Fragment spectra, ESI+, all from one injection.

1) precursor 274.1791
(103.053 : 10) = C8H7+ | (104.052 : 8) | (105.034 : 14) = C7H5O+ | (117.086 : 7) | (120.045 : 9) = C7H6NO+ | (130.063 : 8) | (132.042 : 10) | (132.086 : 7) | (133.050 : 10) | (134.823 : 12) | (146.060 : 32) = C9H8NO+ | (147.068 : 43) | (148.069 : 10) | (155.068 : 9) | (159.061 : 8) | (160.035 : 13) | (162.051 : 8) | (172.075 : 8) = C11H10NO+ | (174.993 : 9) | (175.062 : 88) | (176.070 : 9) = C10H10NO2+ loss of C7H14 | (185.075 : 9) | (186.058 : 10) | (188.071 : 38) = C11H10NO2+ loss of C6H14 | (189.080 : 19) | (190.079 : 11) | (191.059 : 12) | (199.054 : 11) | (200.068 : 12) | (200.111 : 11) | (202.084 : 21) = C12H12NO2+ loss of C5H12 | (214.085 : 8) | (226.195 : 14) | (259.185 : 10) | (272.191 : 8) | (274.179 : 100) = C17H24NO2+ (precursor)
Result: C17H24NO2+; most likely C17H23NO2 as [M+H]+. No structure assigned. Retention time: 12.1 min.

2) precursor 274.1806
(118.070 : 10) | (119.073 : 10) | (129.063 : 10) | (129.083 : 8) | (130.069 : 9) | (133.057 : 12) | (144.076 : 4) | (146.061 : 20) = C9H8NO+ | (147.069 : 18) | (148.069 : 7) | (153.079 : 8) | (158.083 : 7) | (159.067 : 9) | (172.079 : 7) | (175.063 : 81) | (175.210 : 6) | (176.069 : 10) | (186.056 : 6) | (188.071 : 39) = C11H10NO2+ loss of C6H14 | (189.079 : 4) | (191.155 : 11) | (200.068 : 10) | (201.068 : 4) | (202.087 : 25) = C12H12NO2+ loss of C5H12 | (228.140 : 10) | (242.149 : 8) | (254.253 : 7) | (258.106 : 7) | (272.195 : 7) | (272.303 : 6) | (274.179 : 100) = C17H24NO2+ (precursor)
Result: C17H24NO2+; most likely C17H23NO2 as [M+H]+. No structure assigned. Retention time: 12.8 min.

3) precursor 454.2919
(80.975 : 13) | (85.101 : 10) = C6H13+ | (93.072 : 16) | (95.081 : 9) | (97.102 : 12) = C7H13+ | (97.995 : 13) | (98.986 : 11) | (101.055 : 11) | (107.086 : 9) = C8H11+ | (113.128 : 12) | (123.118 : 8) | (124.019 : 10) | (127.148 : 11) = C9H19+ | (145.125 : 11) | (190.924 : 10) | (202.109 : 10) | (225.917 : 9) | (239.236 : 11) = C16H31O+ | (277.156 : 9) = C13H26O4P+ | (281.815 : 10) | (282.276 : 40) = C18H36NO+ | (284.975 : 10) | (291.234 : 12) | (303.163 : 12) | (313.273 : 100) = C19H37O3+ | (314.276 : 15) | (320.186 : 13) | (321.945 : 14) | (325.206 : 10) | (326.006 : 11) | (328.250 : 9) = C18H34NO4+ | (337.210 : 12) | (393.235 : 9) | (397.203 : 13) | (398.322 : 11) | (419.170 : 9)
Result: LPE 16:0, C21H44NO7P, [M+H]+; lysophosphatidylethanolamine by its class-specific fragments. Branching and the place of the chain on the backbone are not determined. Retention time: 6.7 min.

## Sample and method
Study organism: Homo sapiens
Instrument: maXis
Study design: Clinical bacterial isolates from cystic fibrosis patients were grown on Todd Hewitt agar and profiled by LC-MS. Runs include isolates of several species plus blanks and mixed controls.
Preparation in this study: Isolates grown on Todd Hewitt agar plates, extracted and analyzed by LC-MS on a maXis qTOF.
Medium: Todd Hewitt agar
Material: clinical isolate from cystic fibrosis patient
Data set: CF Strains Todd Hewitt Agar
Tags: Cystic fibrosis, bacterial isolates
